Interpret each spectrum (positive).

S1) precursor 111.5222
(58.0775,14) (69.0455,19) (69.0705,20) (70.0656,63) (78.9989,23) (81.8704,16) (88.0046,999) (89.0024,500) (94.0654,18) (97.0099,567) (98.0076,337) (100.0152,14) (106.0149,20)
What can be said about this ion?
Not annotated. Observed at 498 s.

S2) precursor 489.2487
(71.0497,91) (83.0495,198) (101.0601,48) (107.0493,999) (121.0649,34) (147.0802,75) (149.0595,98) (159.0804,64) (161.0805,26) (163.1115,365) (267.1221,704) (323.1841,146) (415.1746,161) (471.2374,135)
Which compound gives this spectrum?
The ion is C27H37O8+. Observed at 483 s.
Peak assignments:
m/z 71.0497 C4H7O+
m/z 83.0495 C5H7O+
m/z 101.0601 C5H9O2+
m/z 107.0493 C7H7O+
m/z 147.0802 C10H11O+
m/z 149.0595 C9H9O2+
m/z 159.0804 C11H11O+
m/z 163.1115 C11H15O+
m/z 267.1221 C14H19O5+
m/z 415.1746 C23H27O7+ loss of C4H10O
m/z 471.2374 C27H35O7+ loss of H2O

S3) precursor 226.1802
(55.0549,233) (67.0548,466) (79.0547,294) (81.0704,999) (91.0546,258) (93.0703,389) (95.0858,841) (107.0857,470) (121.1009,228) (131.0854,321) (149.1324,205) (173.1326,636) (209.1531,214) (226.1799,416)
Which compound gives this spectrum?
The ion is C13H24NO2+. Observed at 494 s.
Peak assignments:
m/z 55.0549 C4H7+
m/z 67.0548 C5H7+
m/z 79.0547 C6H7+
m/z 81.0704 C6H9+
m/z 91.0546 C7H7+
m/z 93.0703 C7H9+
m/z 95.0858 C7H11+
m/z 107.0857 C8H11+
m/z 121.1009 C9H13+
m/z 131.0854 C10H11+ loss of C3H13NO2
m/z 149.1324 C11H17+ loss of C2H7NO2
m/z 173.1326 C13H17+ loss of 2 H2O + NH3
m/z 209.1531 C13H21O2+ loss of NH3
m/z 226.1799 precursor

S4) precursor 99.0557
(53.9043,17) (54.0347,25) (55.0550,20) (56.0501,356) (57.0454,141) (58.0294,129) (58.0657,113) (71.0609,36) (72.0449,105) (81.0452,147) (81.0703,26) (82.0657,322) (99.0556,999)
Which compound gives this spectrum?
The ion is C4H7N2O+. Observed at 546 s.
Peak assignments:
m/z 54.0347 C3H4N+ loss of CH3NO
m/z 56.0501 C3H6N+ loss of HNCO
m/z 57.0454 C2H5N2+ loss of C2H2O
m/z 58.0294 C2H4NO+ loss of C2H3N
m/z 71.0609 C3H7N2+ loss of CO
m/z 72.0449 C3H6NO+ loss of HCN
m/z 81.0452 C4H5N2+ loss of H2O
m/z 99.0556 precursor

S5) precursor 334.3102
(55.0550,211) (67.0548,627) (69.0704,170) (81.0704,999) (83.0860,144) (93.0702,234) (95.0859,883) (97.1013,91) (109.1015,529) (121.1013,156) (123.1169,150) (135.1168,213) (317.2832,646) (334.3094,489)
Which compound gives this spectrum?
The ion is C22H40NO+. Class: Fatty Acyls. Observed at 497 s.
Peak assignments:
m/z 55.0550 C4H7+
m/z 67.0548 C5H7+
m/z 69.0704 C5H9+
m/z 81.0704 C6H9+
m/z 83.0860 C6H11+
m/z 93.0702 C7H9+
m/z 95.0859 C7H11+
m/z 97.1013 C7H13+
m/z 109.1015 C8H13+
m/z 121.1013 C9H13+
m/z 123.1169 C9H15+
m/z 135.1168 C10H15+
m/z 317.2832 C22H37O+ loss of NH3
m/z 334.3094 precursor

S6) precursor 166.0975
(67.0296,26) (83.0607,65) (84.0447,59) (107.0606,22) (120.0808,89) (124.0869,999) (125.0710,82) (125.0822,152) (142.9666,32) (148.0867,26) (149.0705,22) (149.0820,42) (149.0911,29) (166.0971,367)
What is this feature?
Likely formula C8H11N3O ([M+H]+, ion C8H12N3O+). Observed at 545 s.
Candidates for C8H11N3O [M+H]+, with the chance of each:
N-(2,5-dimethylpyrimidin-4-yl)acetamide, CC(=O)Nc1nc(C)ncc1C (in silico), p=9%
CC(=O)Nc1cnc(C)nc1C (in silico), p=4%
CC(=O)Nc1nc(C)cnc1C (in silico), p=4%
something else, p=83%
Peak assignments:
m/z 83.0607 C4H7N2+ loss of C4H5NO
m/z 84.0447 C4H6NO+ loss of C4H6N2
m/z 124.0869 C6H10N3+ loss of C2H2O
m/z 125.0710 C6H9N2O+ loss of C2H3N
m/z 166.0971 precursor

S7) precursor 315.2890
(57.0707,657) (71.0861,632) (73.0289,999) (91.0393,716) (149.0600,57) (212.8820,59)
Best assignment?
Likely formula C19H38O3 ([M+H]+, ion C19H39O3+). Observed at 547 s.
Candidates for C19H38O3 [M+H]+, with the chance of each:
hexadecyl 3-hydroxypropanoate, CCCCCCCCCCCCCCCCOC(=O)CCO, p=21%
hexadecyl 2-hydroxypropanoate, CCCCCCCCCCCCCCCCOC(=O)C(C)O, p=6%
something else, p=73%
Peak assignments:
m/z 57.0707 C4H9+
m/z 71.0861 C5H11+
m/z 73.0289 C3H5O2+
m/z 91.0393 C3H7O3+

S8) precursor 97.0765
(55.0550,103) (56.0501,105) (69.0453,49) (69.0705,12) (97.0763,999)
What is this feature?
The ion is C5H9N2+. Observed at 478 s.
Peak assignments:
m/z 55.0550 C4H7+ loss of CH2N2
m/z 56.0501 C3H6N+ loss of C2H3N
m/z 69.0453 C3H5N2+ loss of C2H4
m/z 97.0763 precursor

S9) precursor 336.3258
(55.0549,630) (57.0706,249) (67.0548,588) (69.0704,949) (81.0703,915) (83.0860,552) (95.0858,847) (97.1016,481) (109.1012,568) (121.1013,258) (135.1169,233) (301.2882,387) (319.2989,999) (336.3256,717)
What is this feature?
The ion is C22H42NO+. Observed at 519 s.
Peak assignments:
m/z 55.0549 C4H7+
m/z 57.0706 C4H9+
m/z 67.0548 C5H7+
m/z 69.0704 C5H9+
m/z 81.0703 C6H9+
m/z 83.0860 C6H11+
m/z 95.0858 C7H11+
m/z 97.1016 C7H13+
m/z 109.1012 C8H13+
m/z 121.1013 C9H13+
m/z 135.1169 C10H15+
m/z 301.2882 C22H37+ loss of H2O + NH3
m/z 319.2989 C22H39O+ loss of NH3
m/z 336.3256 precursor

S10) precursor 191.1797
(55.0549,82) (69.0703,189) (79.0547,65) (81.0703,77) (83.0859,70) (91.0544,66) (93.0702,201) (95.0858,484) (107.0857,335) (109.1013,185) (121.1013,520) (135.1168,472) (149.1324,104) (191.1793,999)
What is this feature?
The ion is C14H23+. Observed at 466 s.
Peak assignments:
m/z 55.0549 C4H7+
m/z 69.0703 C5H9+
m/z 79.0547 C6H7+
m/z 81.0703 C6H9+
m/z 83.0859 C6H11+
m/z 91.0544 C7H7+
m/z 93.0702 C7H9+ loss of C7H14
m/z 95.0858 C7H11+ loss of C7H12
m/z 107.0857 C8H11+ loss of C6H12
m/z 109.1013 C8H13+ loss of C6H10
m/z 121.1013 C9H13+ loss of C5H10
m/z 135.1168 C10H15+ loss of C4H8
m/z 149.1324 C11H17+ loss of C3H6
m/z 191.1793 precursor

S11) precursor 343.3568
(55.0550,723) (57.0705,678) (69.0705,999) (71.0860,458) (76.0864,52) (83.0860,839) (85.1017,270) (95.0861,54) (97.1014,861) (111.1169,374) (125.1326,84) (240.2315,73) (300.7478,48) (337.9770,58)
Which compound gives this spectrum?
Likely formula C22H46O2 ([M+H]+, ion C22H47O2+). Class: Fatty Acyls. Observed at 521 s.
Candidates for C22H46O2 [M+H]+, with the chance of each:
1,22-Docosanediol, OCCCCCCCCCCCCCCCCCCCCCCO, p=6%
docosane-1,13-diol, CCCCCCCCCC(O)CCCCCCCCCCCCO, p=5%
CC(O)CCCCCCCCCCCCCCCCCCCCO (in silico), p=3%
CCCCCCCCCCC(O)CCCCCCCCCCCO (in silico), p=3%
something else, p=83%
Peak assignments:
m/z 55.0550 C4H7+
m/z 57.0705 C4H9+
m/z 69.0705 C5H9+
m/z 71.0860 C5H11+
m/z 83.0860 C6H11+
m/z 85.1017 C6H13+
m/z 95.0861 C7H11+
m/z 97.1014 C7H13+
m/z 111.1169 C8H15+
m/z 125.1326 C9H17+

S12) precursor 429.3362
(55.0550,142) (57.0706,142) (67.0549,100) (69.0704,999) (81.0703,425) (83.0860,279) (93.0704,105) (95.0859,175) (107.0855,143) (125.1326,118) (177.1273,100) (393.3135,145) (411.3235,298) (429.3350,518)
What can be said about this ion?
C28H44O3, seen as [M+H]+. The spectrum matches Ergosterol peroxide, C1CC2(C)C(C(C)C=CC(C)C(C)C)CCC2C23C=CC4(CC(O)CCC4(C)C12)OO3 (MSI level 2). Compound class: Lipids and lipid-like molecules / Steroids and steroid derivatives. Observed at 527 s.
Peak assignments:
m/z 55.0550 C4H7+
m/z 57.0706 C4H9+
m/z 67.0549 C5H7+
m/z 69.0704 C5H9+
m/z 81.0703 C6H9+
m/z 83.0860 C6H11+
m/z 93.0704 C7H9+
m/z 95.0859 C7H11+
m/z 107.0855 C8H11+
m/z 125.1326 C9H17+ (piece *C(C)C=CC(C)C(C)C)
m/z 429.3350 precursor

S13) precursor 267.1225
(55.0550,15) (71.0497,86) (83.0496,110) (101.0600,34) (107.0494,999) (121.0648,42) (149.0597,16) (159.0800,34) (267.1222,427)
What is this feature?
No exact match. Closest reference: Phomopsolid B, CC=C(C)C(=O)OC1C=CC(=O)OC1C=CC(O)C(C)O ([M+H-H2O]+ 279.1227), shifted by -12.0000 (-C). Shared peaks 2, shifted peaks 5. That gives C14H19O5+. Treat the relationship as a lead only. Observed at 483 s.
Peak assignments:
m/z 55.0550 C4H7+
m/z 71.0497 C4H7O+
m/z 83.0496 C5H7O+
m/z 101.0600 C5H9O2+
m/z 107.0494 C7H7O+
m/z 121.0648 C8H9O+
m/z 149.0597 C9H9O2+
m/z 267.1222 precursor

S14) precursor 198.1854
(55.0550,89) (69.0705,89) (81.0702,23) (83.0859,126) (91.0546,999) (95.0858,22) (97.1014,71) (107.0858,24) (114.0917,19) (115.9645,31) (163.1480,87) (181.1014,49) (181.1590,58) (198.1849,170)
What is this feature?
The ion is C12H24NO+. Observed at 497 s.
Peak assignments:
m/z 55.0550 C4H7+
m/z 69.0705 C5H9+
m/z 83.0859 C6H11+
m/z 91.0546 C7H7+
m/z 97.1014 C7H13+
m/z 163.1480 C12H19+ loss of H2O + NH3
m/z 181.1590 C12H21O+ loss of NH3
m/z 198.1849 precursor

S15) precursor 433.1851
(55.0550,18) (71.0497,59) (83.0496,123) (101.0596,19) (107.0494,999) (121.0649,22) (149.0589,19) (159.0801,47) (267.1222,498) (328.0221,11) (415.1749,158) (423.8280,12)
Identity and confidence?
Likely formula C23H28O8 ([M+H]+, ion C23H29O8+). Observed at 485 s.
Candidates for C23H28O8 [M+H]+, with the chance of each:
O=C(CCc1ccc(O)cc1)OCC(CO)(CO)COC(=O)CCc1ccc(O)cc1 (in silico), p=21%
something else, p=79%
Peak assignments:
m/z 71.0497 C4H7O+
m/z 83.0496 C5H7O+
m/z 107.0494 C7H7O+
m/z 159.0801 C11H11O+
m/z 267.1222 C14H19O5+
m/z 415.1749 C23H27O7+ loss of H2O

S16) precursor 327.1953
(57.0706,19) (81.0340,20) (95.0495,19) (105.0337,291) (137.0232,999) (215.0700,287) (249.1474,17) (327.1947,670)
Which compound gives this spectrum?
C21H26O3, seen as [M+H]+. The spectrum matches Octabenzone, CCCCCCCCOc1ccc(C(=O)c2ccccc2)c(O)c1 (MSI level 2). Observed at 516 s.
Peak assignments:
m/z 57.0706 C4H9+ (piece *CCCC)
m/z 81.0340 C5H5O+
m/z 95.0495 C6H7O+
m/z 105.0337 C7H5O+ benzoyl
m/z 137.0232 C7H5O3+
m/z 215.0700 C13H11O3+ (piece *Oc1ccc(C(=O)c2ccccc2)c(O)c1)
m/z 327.1947 precursor

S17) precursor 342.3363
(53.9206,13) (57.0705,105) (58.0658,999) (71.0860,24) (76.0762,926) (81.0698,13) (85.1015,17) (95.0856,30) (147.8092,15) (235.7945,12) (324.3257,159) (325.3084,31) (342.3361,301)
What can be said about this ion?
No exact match. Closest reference: Lauric isopropanolamide, CCCCCCCCCCCC(=O)NCC(C)O ([M+H]+ 258.2428), shifted by +84.0939 (+C6H12). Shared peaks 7, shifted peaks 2. Likely C21H43NO2, observed as [M+H]+. Suggests C6H12 more (longer chain). Observed at 496 s.
Peak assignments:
m/z 57.0705 C4H9+
m/z 58.0658 C3H8N+
m/z 71.0860 C5H11+
m/z 76.0762 C3H10NO+
m/z 81.0698 C6H9+
m/z 85.1015 C6H13+
m/z 95.0856 C7H11+
m/z 324.3257 C21H42NO+ loss of H2O
m/z 342.3361 precursor

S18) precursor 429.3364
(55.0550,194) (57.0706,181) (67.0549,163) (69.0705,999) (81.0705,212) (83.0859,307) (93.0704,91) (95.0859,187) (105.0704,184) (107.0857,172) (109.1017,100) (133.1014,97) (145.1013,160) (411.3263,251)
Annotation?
C28H44O3, [M+H]+: Ergosterol peroxide or an isomer (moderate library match). CC(C)C(C)C=CC(C)C1CCC2C1(C)CCC1C23C=CC2(CC(O)CCC12C)OO3. Observed at 485 s.
Peak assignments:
m/z 55.0550 C4H7+
m/z 57.0706 C4H9+
m/z 67.0549 C5H7+
m/z 69.0705 C5H9+
m/z 81.0705 C6H9+
m/z 83.0859 C6H11+
m/z 93.0704 C7H9+
m/z 95.0859 C7H11+
m/z 105.0704 C8H9+
m/z 107.0857 C8H11+
m/z 109.1017 C8H13+
m/z 133.1014 C10H13+
m/z 145.1013 C11H13+
m/z 411.3263 C28H43O2+ loss of H2O

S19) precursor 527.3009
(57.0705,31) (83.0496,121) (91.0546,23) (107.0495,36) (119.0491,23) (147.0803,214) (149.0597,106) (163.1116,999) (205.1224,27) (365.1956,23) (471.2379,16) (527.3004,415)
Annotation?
The ion is C31H43O7+. This ion alone may not settle the call. Observed at 483 s.
Peak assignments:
m/z 83.0496 C5H7O+
m/z 147.0803 C10H11O+
m/z 149.0597 C9H9O2+
m/z 163.1116 C11H15O+
m/z 527.3004 precursor

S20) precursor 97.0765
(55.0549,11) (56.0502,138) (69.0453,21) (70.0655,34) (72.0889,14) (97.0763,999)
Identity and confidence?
The ion is C5H9N2+. Class: Azoles. Observed at 514 s.
Peak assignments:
m/z 55.0549 C4H7+ loss of CH2N2
m/z 56.0502 C3H6N+ loss of C2H3N
m/z 69.0453 C3H5N2+ loss of C2H4
m/z 70.0655 C4H8N+ loss of HCN
m/z 97.0763 precursor

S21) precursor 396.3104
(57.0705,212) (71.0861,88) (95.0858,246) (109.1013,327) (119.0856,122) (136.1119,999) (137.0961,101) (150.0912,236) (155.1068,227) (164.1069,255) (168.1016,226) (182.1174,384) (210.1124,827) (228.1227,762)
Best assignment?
The ion is C23H42NO4+. Class: Fatty Acyls. Observed at 494 s.
Peak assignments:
m/z 57.0705 C4H9+
m/z 71.0861 C5H11+
m/z 95.0858 C7H11+
m/z 109.1013 C8H13+
m/z 119.0856 C9H11+
m/z 136.1119 C9H14N+
m/z 137.0961 C9H13O+
m/z 150.0912 C9H12NO+
m/z 155.1068 C9H15O2+
m/z 164.1069 C10H14NO+
m/z 168.1016 C9H14NO2+
m/z 182.1174 C10H16NO2+
m/z 210.1124 C11H16NO3+
m/z 228.1227 C11H18NO4+

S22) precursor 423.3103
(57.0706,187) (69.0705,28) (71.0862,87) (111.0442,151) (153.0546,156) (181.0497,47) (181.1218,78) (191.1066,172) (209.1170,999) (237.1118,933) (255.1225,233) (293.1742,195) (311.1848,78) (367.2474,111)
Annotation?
Likely formula C25H42O5 ([M+H]+, ion C25H43O5+). Observed at 504 s.
Peak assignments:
m/z 57.0706 C4H9+
m/z 71.0862 C5H11+
m/z 111.0442 C6H7O2+
m/z 153.0546 C8H9O3+
m/z 181.0497 C9H9O4+
m/z 181.1218 C11H17O2+
m/z 191.1066 C12H15O2+
m/z 209.1170 C12H17O3+
m/z 237.1118 C13H17O4+
m/z 255.1225 C13H19O5+
m/z 293.1742 C17H25O4+
m/z 311.1848 C17H27O5+
m/z 367.2474 C21H35O5+ loss of C4H8

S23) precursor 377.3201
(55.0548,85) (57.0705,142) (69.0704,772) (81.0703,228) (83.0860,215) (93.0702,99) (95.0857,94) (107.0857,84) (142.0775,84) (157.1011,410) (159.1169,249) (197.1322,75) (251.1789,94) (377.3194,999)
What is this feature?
The ion is C28H41+. Class: Steroids and steroid derivatives. Observed at 528 s.
Peak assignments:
m/z 55.0548 C4H7+
m/z 57.0705 C4H9+
m/z 69.0704 C5H9+
m/z 81.0703 C6H9+
m/z 83.0860 C6H11+
m/z 93.0702 C7H9+
m/z 95.0857 C7H11+
m/z 107.0857 C8H11+
m/z 142.0775 C11H10+•
m/z 157.1011 C12H13+
m/z 159.1169 C12H15+
m/z 197.1322 C15H17+
m/z 251.1789 C19H23+
m/z 377.3194 precursor

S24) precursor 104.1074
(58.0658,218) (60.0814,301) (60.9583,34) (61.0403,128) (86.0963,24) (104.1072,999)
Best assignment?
The ion is C5H14NO+. Class: Organonitrogen compounds. Observed at 524 s.
Peak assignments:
m/z 58.0658 C3H8N+ loss of C2H6O
m/z 60.0814 C3H10N+ loss of C2H4O
m/z 86.0963 C5H12N+ loss of H2O
m/z 104.1072 precursor

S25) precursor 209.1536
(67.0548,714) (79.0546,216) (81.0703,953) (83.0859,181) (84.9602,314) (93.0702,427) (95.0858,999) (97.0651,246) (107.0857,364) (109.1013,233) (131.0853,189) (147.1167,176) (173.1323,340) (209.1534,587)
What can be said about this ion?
The ion is C13H21O2+. Observed at 503 s.
Peak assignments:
m/z 67.0548 C5H7+
m/z 79.0546 C6H7+
m/z 81.0703 C6H9+
m/z 83.0859 C6H11+
m/z 93.0702 C7H9+
m/z 95.0858 C7H11+
m/z 97.0651 C6H9O+
m/z 107.0857 C8H11+
m/z 109.1013 C8H13+
m/z 131.0853 C10H11+ loss of C3H10O2
m/z 147.1167 C11H15+ loss of C2H6O2
m/z 173.1323 C13H17+ loss of 2 H2O
m/z 209.1534 precursor

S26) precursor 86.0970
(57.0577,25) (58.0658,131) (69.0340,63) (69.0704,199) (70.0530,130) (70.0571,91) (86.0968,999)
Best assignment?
The ion is C5H12N+. Observed at 479 s.
Peak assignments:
m/z 58.0658 C3H8N+ loss of C2H4
m/z 69.0704 C5H9+ loss of NH3
m/z 86.0968 precursor

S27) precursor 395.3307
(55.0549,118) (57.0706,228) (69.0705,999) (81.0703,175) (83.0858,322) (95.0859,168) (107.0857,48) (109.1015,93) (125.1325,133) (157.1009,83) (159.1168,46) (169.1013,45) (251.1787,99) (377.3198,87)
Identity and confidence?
Likely formula C28H42O ([M+H]+, ion C28H43O+). Class: Steroids and steroid derivatives. Observed at 533 s.
Candidates, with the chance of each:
CC(C)C(C)C=CC(C)C1CC=C2C3=C(CCC21C)C1(C)CCC(O)CC1=CC3 as [M+H]+, p=34%
Cerevisterol, CC(C)C(C)C=CC(C)C1CCC2C3=CC(O)C4(O)CC(O)CCC4(C)C3CCC21C as [M+H-2H2O]+, p=14%
something else, p=52%
Peak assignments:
m/z 55.0549 C4H7+
m/z 57.0706 C4H9+
m/z 69.0705 C5H9+
m/z 81.0703 C6H9+
m/z 83.0858 C6H11+
m/z 95.0859 C7H11+
m/z 107.0857 C8H11+
m/z 109.1015 C8H13+
m/z 125.1325 C9H17+
m/z 157.1009 C12H13+
m/z 159.1168 C12H15+
m/z 169.1013 C13H13+
m/z 251.1787 C19H23+
m/z 377.3198 C28H41+ loss of H2O

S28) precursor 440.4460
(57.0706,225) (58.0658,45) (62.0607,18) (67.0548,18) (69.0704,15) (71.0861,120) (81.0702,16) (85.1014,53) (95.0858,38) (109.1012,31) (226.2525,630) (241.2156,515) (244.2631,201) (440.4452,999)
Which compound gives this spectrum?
Likely formula C28H57NO2 ([M+H]+, ion C28H58NO2+). Class: Fatty Acyls. Observed at 547 s.
Peak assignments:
m/z 57.0706 C4H9+
m/z 58.0658 C3H8N+
m/z 71.0861 C5H11+
m/z 85.1014 C6H13+
m/z 95.0858 C7H11+
m/z 109.1012 C8H13+
m/z 226.2525 C15H32N+
m/z 241.2156 C15H29O2+
m/z 244.2631 C15H34NO+
m/z 440.4452 precursor

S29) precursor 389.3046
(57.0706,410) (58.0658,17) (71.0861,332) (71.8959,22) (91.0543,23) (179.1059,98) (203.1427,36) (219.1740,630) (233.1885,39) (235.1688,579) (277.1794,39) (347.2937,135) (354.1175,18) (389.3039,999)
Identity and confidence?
The ion is C25H41O3+. Observed at 506 s.
Peak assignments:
m/z 57.0706 C4H9+
m/z 71.0861 C5H11+
m/z 203.1427 C14H19O+
m/z 219.1740 C15H23O+
m/z 235.1688 C15H23O2+
m/z 277.1794 C17H25O3+
m/z 347.2937 C23H39O2+ loss of C2H2O
m/z 389.3039 precursor

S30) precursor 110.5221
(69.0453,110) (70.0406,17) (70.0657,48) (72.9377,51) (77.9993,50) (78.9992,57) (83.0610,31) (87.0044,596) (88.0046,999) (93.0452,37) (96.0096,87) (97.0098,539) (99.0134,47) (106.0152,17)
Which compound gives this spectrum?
Unknown. Observed at 489 s.

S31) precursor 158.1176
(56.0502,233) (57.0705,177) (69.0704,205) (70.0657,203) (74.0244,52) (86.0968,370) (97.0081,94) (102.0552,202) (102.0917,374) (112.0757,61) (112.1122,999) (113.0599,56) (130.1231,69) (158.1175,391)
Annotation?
Likely formula C8H15NO2 ([M+H]+, ion C8H16NO2+). Observed at 472 s.
Peak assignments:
m/z 56.0502 C3H6N+
m/z 57.0705 C4H9+
m/z 69.0704 C5H9+ loss of C3H7NO2
m/z 70.0657 C4H8N+ loss of C4H8O2
m/z 74.0244 C2H4NO2+ loss of C6H12
m/z 86.0968 C5H12N+ loss of C3H4O2
m/z 102.0552 C4H8NO2+ loss of C4H8
m/z 102.0917 C5H12NO+ loss of C3H4O
m/z 112.0757 C6H10NO+ loss of C2H6O
m/z 112.1122 C7H14N+ loss of CH2O2
m/z 113.0599 C6H9O2+ loss of C2H7N
m/z 130.1231 C7H16NO+ loss of CO
m/z 158.1175 precursor

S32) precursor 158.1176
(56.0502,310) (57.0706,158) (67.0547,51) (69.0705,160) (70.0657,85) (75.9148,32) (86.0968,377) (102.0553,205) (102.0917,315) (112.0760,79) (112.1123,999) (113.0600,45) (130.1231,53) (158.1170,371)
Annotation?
Likely formula C8H15NO2 ([M+H]+, ion C8H16NO2+). Observed at 516 s.
Candidates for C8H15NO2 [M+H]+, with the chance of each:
2-(ethenylamino)-4-methylpentanoic acid, C=CNC(CC(C)C)C(=O)O, p=13%
2-methyl-4-(2-methylpropyl)-1,3-oxazolidin-5-one, CC(C)CC1NC(C)OC1=O, p=4%
something else, p=83%
Peak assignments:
m/z 56.0502 C3H6N+
m/z 57.0706 C4H9+
m/z 67.0547 C5H7+ loss of C3H9NO2
m/z 69.0705 C5H9+ loss of C3H7NO2
m/z 70.0657 C4H8N+ loss of C4H8O2
m/z 86.0968 C5H12N+ loss of C3H4O2
m/z 102.0553 C4H8NO2+ loss of C4H8
m/z 102.0917 C5H12NO+ loss of C3H4O
m/z 112.0760 C6H10NO+ loss of C2H6O
m/z 112.1123 C7H14N+ loss of CH2O2
m/z 113.0600 C6H9O2+ loss of C2H7N
m/z 130.1231 C7H16NO+ loss of CO
m/z 158.1170 precursor

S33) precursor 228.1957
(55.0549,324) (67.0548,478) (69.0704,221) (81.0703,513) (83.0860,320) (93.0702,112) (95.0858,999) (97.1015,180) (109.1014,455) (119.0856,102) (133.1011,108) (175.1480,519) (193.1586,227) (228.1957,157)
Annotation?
The ion is C13H26NO2+. Observed at 504 s.
Peak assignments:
m/z 55.0549 C4H7+
m/z 67.0548 C5H7+
m/z 69.0704 C5H9+
m/z 81.0703 C6H9+
m/z 83.0860 C6H11+
m/z 93.0702 C7H9+
m/z 95.0858 C7H11+
m/z 97.1015 C7H13+
m/z 109.1014 C8H13+
m/z 119.0856 C9H11+
m/z 133.1011 C10H13+ loss of C3H13NO2
m/z 175.1480 C13H19+ loss of 2 H2O + NH3
m/z 193.1586 C13H21O+ loss of H2O + NH3
m/z 228.1957 precursor

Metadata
Acquired on: Q Exactive Plus
Sample: extract: methanol/dichloromethane/ethyl acetate/acetonitrile 1:1:1:1; setting: city: Ardmore; material: backyard soil; state: AL; method: C18 reverse phase, positive mode, Q Exactive Plus
Data set: Universtiy of Oklahoma USA soils 2019
Tags: soil, citizen science
